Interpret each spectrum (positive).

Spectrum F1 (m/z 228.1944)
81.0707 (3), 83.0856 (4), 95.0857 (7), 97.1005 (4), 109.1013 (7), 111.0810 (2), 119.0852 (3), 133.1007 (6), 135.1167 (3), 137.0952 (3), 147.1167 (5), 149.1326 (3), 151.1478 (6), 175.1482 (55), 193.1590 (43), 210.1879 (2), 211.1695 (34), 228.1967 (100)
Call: The ion is C13H26NO2+. Likely class: Fatty Acyls. Eluted at 17.1 min.
Peak formulas, by exact mass: 228.1967: precursor; 211.1695: C13H23O2+ (loss of NH3); 193.1590: C13H21O+ (loss of H2O + NH3); 175.1482: C13H19+ (loss of 2 H2O + NH3); 151.1478: C11H19+ (loss of C2H7NO2); 149.1326: C11H17+ (loss of C2H9NO2); 147.1167: C11H15+ (loss of C2H11NO2); 135.1167: C10H15+ (loss of C3H11NO2); 133.1007: C10H13+ (loss of C3H13NO2); 119.0852: C9H11+; 111.0810: C7H11O+; 109.1013: C8H13+; 97.1005: C7H13+; 95.0857: C7H11+; 83.0856: C6H11+; 81.0707: C6H9+

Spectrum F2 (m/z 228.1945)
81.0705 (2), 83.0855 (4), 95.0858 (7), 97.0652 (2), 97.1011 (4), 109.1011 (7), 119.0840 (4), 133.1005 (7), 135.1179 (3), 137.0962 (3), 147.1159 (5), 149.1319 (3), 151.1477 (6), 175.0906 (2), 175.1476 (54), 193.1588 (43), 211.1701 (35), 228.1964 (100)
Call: The ion is C13H26NO2+. Likely class: Fatty Acyls. Eluted at 17.1 min.
Peak formulas, by exact mass: 228.1964: precursor; 211.1701: C13H23O2+ (loss of NH3); 193.1588: C13H21O+ (loss of H2O + NH3); 175.1476: C13H19+ (loss of 2 H2O + NH3); 151.1477: C11H19+ (loss of C2H7NO2); 149.1319: C11H17+ (loss of C2H9NO2); 147.1159: C11H15+ (loss of C2H11NO2); 135.1179: C10H15+ (loss of C3H11NO2); 133.1005: C10H13+ (loss of C3H13NO2); 119.0840: C9H11+; 109.1011: C8H13+; 97.1011: C7H13+; 95.0858: C7H11+; 83.0855: C6H11+; 81.0705: C6H9+

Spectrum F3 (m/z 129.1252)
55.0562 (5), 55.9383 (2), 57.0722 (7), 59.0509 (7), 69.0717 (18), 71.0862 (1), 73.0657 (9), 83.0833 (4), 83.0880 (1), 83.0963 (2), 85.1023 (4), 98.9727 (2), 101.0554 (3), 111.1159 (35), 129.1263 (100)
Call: The ion is C8H17O+. Eluted at 17.1 min.
Peak formulas, by exact mass: 129.1263: precursor; 111.1159: C8H15+ (loss of H2O); 85.1023: C6H13+ (loss of C2H4O); 73.0657: C4H9O+ (loss of C4H8); 69.0717: C5H9+ (loss of C3H8O); 59.0509: C3H7O+ (loss of C5H10); 55.0562: C4H7+ (loss of C4H10O)

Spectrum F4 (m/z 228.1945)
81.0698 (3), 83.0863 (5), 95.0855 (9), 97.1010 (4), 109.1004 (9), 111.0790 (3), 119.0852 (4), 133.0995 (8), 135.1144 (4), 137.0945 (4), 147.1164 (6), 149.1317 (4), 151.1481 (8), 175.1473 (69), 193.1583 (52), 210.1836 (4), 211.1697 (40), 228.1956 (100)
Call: The ion is C13H26NO2+. Likely class: Fatty Acyls. Eluted at 17.1 min.
Peak formulas, by exact mass: 228.1956: precursor; 211.1697: C13H23O2+ (loss of NH3); 210.1836: C13H24NO+ (loss of H2O); 193.1583: C13H21O+ (loss of H2O + NH3); 175.1473: C13H19+ (loss of 2 H2O + NH3); 151.1481: C11H19+ (loss of C2H7NO2); 149.1317: C11H17+ (loss of C2H9NO2); 147.1164: C11H15+ (loss of C2H11NO2); 133.0995: C10H13+ (loss of C3H13NO2); 119.0852: C9H11+; 111.0790: C7H11O+; 109.1004: C8H13+; 97.1010: C7H13+; 95.0855: C7H11+; 83.0863: C6H11+; 81.0698: C6H9+

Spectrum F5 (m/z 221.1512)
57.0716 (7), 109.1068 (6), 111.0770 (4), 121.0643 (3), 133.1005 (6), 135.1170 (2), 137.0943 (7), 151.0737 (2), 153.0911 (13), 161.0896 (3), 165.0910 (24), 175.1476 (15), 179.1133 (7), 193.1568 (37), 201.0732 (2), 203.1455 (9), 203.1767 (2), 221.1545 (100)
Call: Ion C14H21O2+, likely [M+H]+ of C14H20O2; structure open. Eluted at 17.1 min.
Ranked candidates for C14H20O2 [M+H]+: 2,6-Di-tert-butyl-1,4-benzoquinone, CC(C)(C)C1=CC(=O)C=C(C(C)(C)C)C1=O, p=0.15; 3,5-Di-tert-butyl-o-benzoquinone, CC(C)(C)C1=CC(=O)C(=O)C(C(C)(C)C)=C1, p=0.11; CC(C)(C)C1=CC(=O)C(C(C)(C)C)=CC1=O, p=0.05; other, p=0.69
Peak formulas, by exact mass: 221.1545: precursor; 203.1455: C14H19O+ (loss of H2O); 193.1568: C13H21O+ (loss of CO); 175.1476: C13H19+ (loss of CH2O2); 165.0910: C10H13O2+ (loss of C4H8); 153.0911: C9H13O2+ (loss of C5H8); 135.1170: C10H15+ (loss of C4H6O2); 133.1005: C10H13+ (loss of C4H8O2); 121.0643: C8H9O+; 57.0716: C4H9+

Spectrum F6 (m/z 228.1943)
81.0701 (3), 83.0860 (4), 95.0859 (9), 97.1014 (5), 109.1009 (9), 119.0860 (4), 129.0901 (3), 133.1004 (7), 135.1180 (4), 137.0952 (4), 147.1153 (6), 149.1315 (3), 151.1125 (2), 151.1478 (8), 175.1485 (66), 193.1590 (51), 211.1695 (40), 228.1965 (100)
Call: The ion is C13H26NO2+. Likely class: Fatty Acyls. Eluted at 17.1 min.
Peak formulas, by exact mass: 228.1965: precursor; 211.1695: C13H23O2+ (loss of NH3); 193.1590: C13H21O+ (loss of H2O + NH3); 175.1485: C13H19+ (loss of 2 H2O + NH3); 151.1478: C11H19+ (loss of C2H7NO2); 149.1315: C11H17+ (loss of C2H9NO2); 147.1153: C11H15+ (loss of C2H11NO2); 135.1180: C10H15+ (loss of C3H11NO2); 133.1004: C10H13+ (loss of C3H13NO2); 119.0860: C9H11+; 109.1009: C8H13+; 97.1014: C7H13+; 95.0859: C7H11+; 83.0860: C6H11+

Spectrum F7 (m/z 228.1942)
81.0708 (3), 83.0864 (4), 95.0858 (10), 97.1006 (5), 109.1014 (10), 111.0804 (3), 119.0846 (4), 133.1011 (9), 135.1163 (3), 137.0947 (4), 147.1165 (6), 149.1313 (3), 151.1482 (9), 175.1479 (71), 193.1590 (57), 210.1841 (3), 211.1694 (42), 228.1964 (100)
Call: The ion is C13H26NO2+. Likely class: Fatty Acyls. Eluted at 17.2 min.
Peak formulas, by exact mass: 228.1964: precursor; 211.1694: C13H23O2+ (loss of NH3); 193.1590: C13H21O+ (loss of H2O + NH3); 175.1479: C13H19+ (loss of 2 H2O + NH3); 151.1482: C11H19+ (loss of C2H7NO2); 149.1313: C11H17+ (loss of C2H9NO2); 147.1165: C11H15+ (loss of C2H11NO2); 135.1163: C10H15+ (loss of C3H11NO2); 133.1011: C10H13+ (loss of C3H13NO2); 119.0846: C9H11+; 109.1014: C8H13+; 97.1006: C7H13+; 95.0858: C7H11+; 83.0864: C6H11+; 81.0708: C6H9+

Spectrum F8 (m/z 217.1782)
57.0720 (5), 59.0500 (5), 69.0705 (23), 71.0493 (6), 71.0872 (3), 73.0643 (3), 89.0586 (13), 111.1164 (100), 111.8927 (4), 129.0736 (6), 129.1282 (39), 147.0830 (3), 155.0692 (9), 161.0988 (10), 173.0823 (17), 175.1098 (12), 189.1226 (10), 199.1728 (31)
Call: Ion C12H25O3+, likely [M+H]+ of C12H24O3; structure open. Eluted at 17.3 min.
Ranked candidates for C12H24O3 [M+H]+: CC(C)C(=O)OCC(C)(C)C(O)C(C)C, p=0.19; 3-hydroxy-2,4,4-trimethylpentyl 2-methylpropanoate, CC(C)C(=O)OCC(C)C(O)C(C)(C)C, p=0.03; Propanoic acid, 2-methyl-, 2-ethyl-3-hydroxyhexyl ester, CCCC(O)C(CC)COC(=O)C(C)C, p=0.03; other, p=0.75
Peak formulas, by exact mass: 129.1282: C8H17O+ (loss of C4H8O2); 111.1164: C8H15+; 71.0493: C4H7O+; 69.0705: C5H9+; 59.0500: C3H7O+

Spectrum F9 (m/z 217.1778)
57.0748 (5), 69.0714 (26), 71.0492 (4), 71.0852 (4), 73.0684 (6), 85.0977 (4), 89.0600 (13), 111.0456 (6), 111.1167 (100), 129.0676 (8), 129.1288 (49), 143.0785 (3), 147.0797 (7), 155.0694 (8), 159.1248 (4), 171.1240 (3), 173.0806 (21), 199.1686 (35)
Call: Ion C12H25O3+, likely [M+H]+ of C12H24O3; structure open. Eluted at 17.6 min.
Ranked candidates for C12H24O3 [M+H]+: CC(C)C(=O)OCC(C)(C)C(O)C(C)C, p=0.20; 3-hydroxy-2,4,4-trimethylpentyl 2-methylpropanoate, CC(C)C(=O)OCC(C)C(O)C(C)(C)C, p=0.03; Propanoic acid, 2-methyl-, 2-ethyl-3-hydroxyhexyl ester, CCCC(O)C(CC)COC(=O)C(C)C, p=0.03; other, p=0.74
Peak formulas, by exact mass: 199.1686: C12H23O2+ (loss of H2O); 129.1288: C8H17O+ (loss of C4H8O2); 111.1167: C8H15+; 71.0852: C5H11+; 69.0714: C5H9+

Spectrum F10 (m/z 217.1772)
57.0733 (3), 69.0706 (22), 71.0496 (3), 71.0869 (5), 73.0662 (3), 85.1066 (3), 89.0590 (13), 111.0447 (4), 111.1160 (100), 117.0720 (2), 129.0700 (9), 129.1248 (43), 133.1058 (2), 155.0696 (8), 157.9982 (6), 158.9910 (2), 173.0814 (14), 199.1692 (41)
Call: Ion C12H25O3+, likely [M+H]+ of C12H24O3; structure open. Eluted at 17.8 min.
Ranked candidates for C12H24O3 [M+H]+: CC(C)C(=O)OCC(C)(C)C(O)C(C)C, p=0.20; 3-hydroxy-2,4,4-trimethylpentyl 2-methylpropanoate, CC(C)C(=O)OCC(C)C(O)C(C)(C)C, p=0.03; Propanoic acid, 2-methyl-, 2-ethyl-3-hydroxyhexyl ester, CCCC(O)C(CC)COC(=O)C(C)C, p=0.03; other, p=0.74
Peak formulas, by exact mass: 199.1692: C12H23O2+ (loss of H2O); 111.1160: C8H15+; 71.0869: C5H11+; 69.0706: C5H9+

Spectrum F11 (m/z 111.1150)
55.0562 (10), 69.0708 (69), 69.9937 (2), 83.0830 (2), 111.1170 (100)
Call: The ion is C8H15+. Eluted at 17.8 min.
Peak formulas, by exact mass: 111.1170: precursor; 69.0708: C5H9+ (loss of C3H6); 55.0562: C4H7+ (loss of C4H8)

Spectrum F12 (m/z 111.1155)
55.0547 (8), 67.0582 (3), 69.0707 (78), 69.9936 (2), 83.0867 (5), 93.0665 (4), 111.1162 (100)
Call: The ion is C8H15+. Eluted at 17.9 min.
Peak formulas, by exact mass: 111.1162: precursor; 83.0867: C6H11+ (loss of C2H4); 69.0707: C5H9+ (loss of C3H6); 55.0547: C4H7+ (loss of C4H8)

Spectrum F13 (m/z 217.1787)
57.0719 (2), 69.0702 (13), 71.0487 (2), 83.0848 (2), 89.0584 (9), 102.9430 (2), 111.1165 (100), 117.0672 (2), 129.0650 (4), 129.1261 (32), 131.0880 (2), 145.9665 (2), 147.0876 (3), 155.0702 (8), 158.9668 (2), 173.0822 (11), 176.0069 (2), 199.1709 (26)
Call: Ion C12H25O3+, likely [M+H]+ of C12H24O3; structure open. Eluted at 17.9 min.
Ranked candidates for C12H24O3 [M+H]+: CC(C)C(=O)OCC(C)(C)C(O)C(C)C, p=0.19; 3-hydroxy-2,4,4-trimethylpentyl 2-methylpropanoate, CC(C)C(=O)OCC(C)C(O)C(C)(C)C, p=0.03; Propanoic acid, 2-methyl-, 2-ethyl-3-hydroxyhexyl ester, CCCC(O)C(CC)COC(=O)C(C)C, p=0.03; other, p=0.75
Peak formulas, by exact mass: 199.1709: C12H23O2+ (loss of H2O); 129.1261: C8H17O+ (loss of C4H8O2); 111.1165: C8H15+; 69.0702: C5H9+

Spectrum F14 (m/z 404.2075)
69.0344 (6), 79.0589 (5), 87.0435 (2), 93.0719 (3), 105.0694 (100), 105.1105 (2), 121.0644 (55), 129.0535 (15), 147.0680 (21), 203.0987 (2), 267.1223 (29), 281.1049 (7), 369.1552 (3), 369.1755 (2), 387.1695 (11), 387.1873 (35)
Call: The ion is C22H30NO6+. Eluted at 17.9 min.
Peak formulas, by exact mass: 281.1049: C14H17O6+; 267.1223: C14H19O5+; 129.0535: C6H9O3+; 121.0644: C8H9O+; 105.0694: C8H9+; 69.0344: C4H5O+

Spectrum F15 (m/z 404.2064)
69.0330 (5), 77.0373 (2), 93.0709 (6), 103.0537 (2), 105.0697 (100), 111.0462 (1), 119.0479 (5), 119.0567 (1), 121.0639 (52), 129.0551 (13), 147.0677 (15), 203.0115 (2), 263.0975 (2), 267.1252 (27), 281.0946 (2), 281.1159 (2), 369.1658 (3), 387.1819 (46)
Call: Ion C22H30NO6+, likely [M+NH4]+ of C22H26O6; structure open. Eluted at 17.9 min.
Ranked candidates for C22H26O6 [M+NH4]+: Cc1ccc(C2OC3COC(c4ccc(C)cc4)OC3C(C(O)CO)O2)cc1, p=0.47; Cc1cccc(C2OC3COC(c4cccc(C)c4)OC3C(C(O)CO)O2)c1, p=0.06; Cc1ccccc1C1OC2COC(c3ccccc3C)OC2C(C(O)CO)O1, p=0.05; Cc1ccc(C2OCC(C3OC(c4ccc(C)cc4)OC3C(O)CO)O2)cc1, p=0.04; other, p=0.38
Peak formulas, by exact mass: 387.1819: C22H27O6+ (loss of NH3); 267.1252: C14H19O5+; 129.0551: C6H9O3+; 121.0639: C8H9O+; 119.0479: C8H7O+; 105.0697: C8H9+; 93.0709: C7H9+; 69.0330: C4H5O+

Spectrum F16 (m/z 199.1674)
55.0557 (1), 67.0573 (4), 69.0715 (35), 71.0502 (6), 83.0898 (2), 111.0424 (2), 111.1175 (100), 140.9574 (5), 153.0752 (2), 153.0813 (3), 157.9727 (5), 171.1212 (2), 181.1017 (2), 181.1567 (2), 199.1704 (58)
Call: The ion is C12H23O2+. Eluted at 18.0 min.
Peak formulas, by exact mass: 199.1704: precursor; 111.1175: C8H15+ (loss of C4H8O2); 71.0502: C4H7O+; 69.0715: C5H9+

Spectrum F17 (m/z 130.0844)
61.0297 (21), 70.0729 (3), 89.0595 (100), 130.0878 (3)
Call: The ion is C6H12NO2+. Eluted at 18.1 min.
Peak formulas, by exact mass: 130.0878: precursor; 89.0595: C4H9O2+ (loss of C2H3N); 61.0297: C2H5O2+ (loss of C4H7N)

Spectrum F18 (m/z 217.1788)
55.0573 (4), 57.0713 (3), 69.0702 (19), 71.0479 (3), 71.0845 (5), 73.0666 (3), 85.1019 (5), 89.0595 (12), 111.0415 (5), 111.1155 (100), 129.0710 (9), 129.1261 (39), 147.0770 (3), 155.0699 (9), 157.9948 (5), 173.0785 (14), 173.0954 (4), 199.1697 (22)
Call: Ion C12H25O3+, likely [M+H]+ of C12H24O3; structure open. Eluted at 18.1 min.
Ranked candidates for C12H24O3 [M+H]+: CC(C)C(=O)OCC(C)(C)C(O)C(C)C, p=0.20; 3-hydroxy-2,4,4-trimethylpentyl 2-methylpropanoate, CC(C)C(=O)OCC(C)C(O)C(C)(C)C, p=0.03; Propanoic acid, 2-methyl-, 2-ethyl-3-hydroxyhexyl ester, CCCC(O)C(CC)COC(=O)C(C)C, p=0.03; other, p=0.74
Peak formulas, by exact mass: 199.1697: C12H23O2+ (loss of H2O); 129.1261: C8H17O+ (loss of C4H8O2); 111.1155: C8H15+; 85.1019: C6H13+; 71.0845: C5H11+; 69.0702: C5H9+

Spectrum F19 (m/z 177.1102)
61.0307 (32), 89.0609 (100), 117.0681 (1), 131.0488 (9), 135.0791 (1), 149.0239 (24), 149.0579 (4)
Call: The ion is C8H17O4+. Eluted at 18.1 min.
Peak formulas, by exact mass: 89.0609: C4H9O2+ (loss of C4H8O2)

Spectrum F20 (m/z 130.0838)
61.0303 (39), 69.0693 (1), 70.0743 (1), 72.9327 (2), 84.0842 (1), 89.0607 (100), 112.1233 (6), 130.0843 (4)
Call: The ion is C6H12NO2+. Eluted at 18.2 min.
Peak formulas, by exact mass: 89.0607: C4H9O2+ (loss of C2H3N); 61.0303: C2H5O2+ (loss of C4H7N)

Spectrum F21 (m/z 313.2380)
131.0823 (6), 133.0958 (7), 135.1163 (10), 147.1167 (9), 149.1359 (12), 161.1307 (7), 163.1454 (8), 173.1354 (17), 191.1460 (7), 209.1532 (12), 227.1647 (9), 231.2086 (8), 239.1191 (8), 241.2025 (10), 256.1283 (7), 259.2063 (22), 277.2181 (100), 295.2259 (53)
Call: The ion is C18H33O4+. Eluted at 18.2 min.
Peak formulas, by exact mass: 295.2259: C18H31O3+ (loss of H2O); 277.2181: C18H29O2+ (loss of 2 H2O); 259.2063: C18H27O+ (loss of 3 H2O); 231.2086: C17H27+ (loss of CH6O4); 227.1647: C13H23O3+ (loss of C5H10O); 209.1532: C13H21O2+; 147.1167: C11H15+; 135.1163: C10H15+

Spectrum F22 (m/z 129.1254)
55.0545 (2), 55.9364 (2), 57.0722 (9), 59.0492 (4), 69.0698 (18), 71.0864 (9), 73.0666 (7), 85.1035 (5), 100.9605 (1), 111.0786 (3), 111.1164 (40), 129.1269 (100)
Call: The ion is C8H17O+. Eluted at 18.3 min.
Peak formulas, by exact mass: 129.1269: precursor; 111.1164: C8H15+ (loss of H2O); 73.0666: C4H9O+ (loss of C4H8); 71.0864: C5H11+ (loss of C3H6O); 69.0698: C5H9+ (loss of C3H8O); 59.0492: C3H7O+ (loss of C5H10); 55.0545: C4H7+ (loss of C4H10O)

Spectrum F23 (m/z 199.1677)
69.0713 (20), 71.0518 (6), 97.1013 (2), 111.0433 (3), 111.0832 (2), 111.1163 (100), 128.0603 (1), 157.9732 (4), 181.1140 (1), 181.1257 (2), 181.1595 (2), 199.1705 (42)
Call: The ion is C12H23O2+. Eluted at 18.3 min.
Peak formulas, by exact mass: 199.1705: precursor; 111.1163: C8H15+ (loss of C4H8O2); 69.0713: C5H9+

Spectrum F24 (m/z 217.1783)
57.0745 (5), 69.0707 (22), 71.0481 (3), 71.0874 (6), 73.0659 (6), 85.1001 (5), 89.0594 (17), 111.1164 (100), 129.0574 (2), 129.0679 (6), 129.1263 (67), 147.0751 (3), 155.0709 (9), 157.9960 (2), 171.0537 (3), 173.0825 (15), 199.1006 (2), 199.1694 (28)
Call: Ion C12H25O3+, likely [M+H]+ of C12H24O3; structure open. Eluted at 18.3 min.
Ranked candidates for C12H24O3 [M+H]+: CC(C)C(=O)OCC(C)(C)C(O)C(C)C, p=0.20; 3-hydroxy-2,4,4-trimethylpentyl 2-methylpropanoate, CC(C)C(=O)OCC(C)C(O)C(C)(C)C, p=0.03; Propanoic acid, 2-methyl-, 2-ethyl-3-hydroxyhexyl ester, CCCC(O)C(CC)COC(=O)C(C)C, p=0.03; other, p=0.74
Peak formulas, by exact mass: 199.1694: C12H23O2+ (loss of H2O); 129.1263: C8H17O+ (loss of C4H8O2); 111.1164: C8H15+; 85.1001: C6H13+; 73.0659: C4H9O+; 71.0874: C5H11+; 69.0707: C5H9+

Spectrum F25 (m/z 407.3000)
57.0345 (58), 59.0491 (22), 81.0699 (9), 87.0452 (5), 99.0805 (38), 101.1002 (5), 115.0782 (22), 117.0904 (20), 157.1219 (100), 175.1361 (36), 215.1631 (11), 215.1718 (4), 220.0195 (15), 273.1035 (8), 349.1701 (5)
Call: Ion C21H43O7+, likely [M+H]+ of C21H42O7; structure open. Likely class: Organooxygen compounds. Eluted at 18.3 min.
Ranked candidates: C=CCOCC(C)OCC(C)OCC(C)OCC(C)OCC(C)OCC(C)O as [M+H]+, p=0.45; PPG (7), CC(O)COC(C)COC(C)COC(C)COC(C)COC(C)COC(C)CO as [M+H-H2O]+, p=0.15; C=CCOC(C)COC(C)COC(C)COC(C)COC(C)COC(C)CO as [M+H]+ (in silico), p=0.04; other, p=0.36
Peak formulas, by exact mass: 215.1631: C12H23O3+; 157.1219: C9H17O2+; 117.0904: C6H13O2+; 99.0805: C6H11O+; 87.0452: C4H7O2+; 81.0699: C6H9+; 59.0491: C3H7O+; 57.0345: C3H5O+

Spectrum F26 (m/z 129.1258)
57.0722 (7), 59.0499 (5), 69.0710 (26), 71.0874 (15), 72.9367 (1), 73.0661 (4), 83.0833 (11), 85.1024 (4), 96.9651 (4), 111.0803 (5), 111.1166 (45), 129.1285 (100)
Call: The ion is C8H17O+. Eluted at 18.7 min.
Peak formulas, by exact mass: 129.1285: precursor; 111.1166: C8H15+ (loss of H2O); 85.1024: C6H13+ (loss of C2H4O); 73.0661: C4H9O+ (loss of C4H8); 71.0874: C5H11+ (loss of C3H6O); 69.0710: C5H9+ (loss of C3H8O); 59.0499: C3H7O+ (loss of C5H10)

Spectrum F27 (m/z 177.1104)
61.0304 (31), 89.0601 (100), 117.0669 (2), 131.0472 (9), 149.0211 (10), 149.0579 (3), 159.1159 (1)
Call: The ion is C8H17O4+. Eluted at 18.7 min.
Peak formulas, by exact mass: 89.0601: C4H9O2+ (loss of C4H8O2); 61.0304: C2H5O2+

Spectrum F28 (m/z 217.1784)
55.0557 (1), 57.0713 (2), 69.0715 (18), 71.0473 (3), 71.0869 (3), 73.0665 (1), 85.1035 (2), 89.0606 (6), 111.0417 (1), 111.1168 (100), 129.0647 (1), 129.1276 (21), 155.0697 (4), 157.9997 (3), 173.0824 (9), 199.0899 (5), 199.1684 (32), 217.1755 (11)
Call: Ion C12H25O3+, likely [M+H]+ of C12H24O3; structure open. Eluted at 18.7 min.
Ranked candidates for C12H24O3 [M+H]+: CC(C)C(=O)OCC(C)(C)C(O)C(C)C, p=0.20; 3-hydroxy-2,4,4-trimethylpentyl 2-methylpropanoate, CC(C)C(=O)OCC(C)C(O)C(C)(C)C, p=0.03; Propanoic acid, 2-methyl-, 2-ethyl-3-hydroxyhexyl ester, CCCC(O)C(CC)COC(=O)C(C)C, p=0.03; other, p=0.74
Peak formulas, by exact mass: 199.1684: C12H23O2+ (loss of H2O); 129.1276: C8H17O+ (loss of C4H8O2); 111.1168: C8H15+; 69.0715: C5H9+

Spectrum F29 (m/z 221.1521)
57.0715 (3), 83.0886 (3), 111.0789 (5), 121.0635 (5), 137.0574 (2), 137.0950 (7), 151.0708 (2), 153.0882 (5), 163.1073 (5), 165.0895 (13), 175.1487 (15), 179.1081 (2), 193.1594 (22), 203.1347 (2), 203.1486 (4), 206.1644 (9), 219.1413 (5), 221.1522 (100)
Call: Ion C14H21O2+, likely [M+H]+ of C14H20O2; structure open. Eluted at 18.7 min.
Ranked candidates for C14H20O2 [M+H]+: 2,6-Di-tert-butyl-1,4-benzoquinone, CC(C)(C)C1=CC(=O)C=C(C(C)(C)C)C1=O, p=0.14; 3,5-Di-tert-butyl-o-benzoquinone, CC(C)(C)C1=CC(=O)C(=O)C(C(C)(C)C)=C1, p=0.11; CC(C)(C)C1=CC(=O)C(C(C)(C)C)=CC1=O, p=0.05; other, p=0.70
Peak formulas, by exact mass: 221.1522: precursor; 193.1594: C13H21O+ (loss of CO); 179.1081: C11H15O2+ (loss of C3H6); 175.1487: C13H19+ (loss of CH2O2); 165.0895: C10H13O2+ (loss of C4H8); 137.0950: C9H13O+ (loss of C5H8O); 121.0635: C8H9O+; 111.0789: C7H11O+; 57.0715: C4H9+

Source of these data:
Source: Aspergillus sydowii
Mass spectrometer: TripleTOF 5600
Time: 4 days
Material: culture supernatant
Treatment: 5.13 M NaCl
Method: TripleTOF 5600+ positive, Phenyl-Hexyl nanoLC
Strain: EXF-12860
Project: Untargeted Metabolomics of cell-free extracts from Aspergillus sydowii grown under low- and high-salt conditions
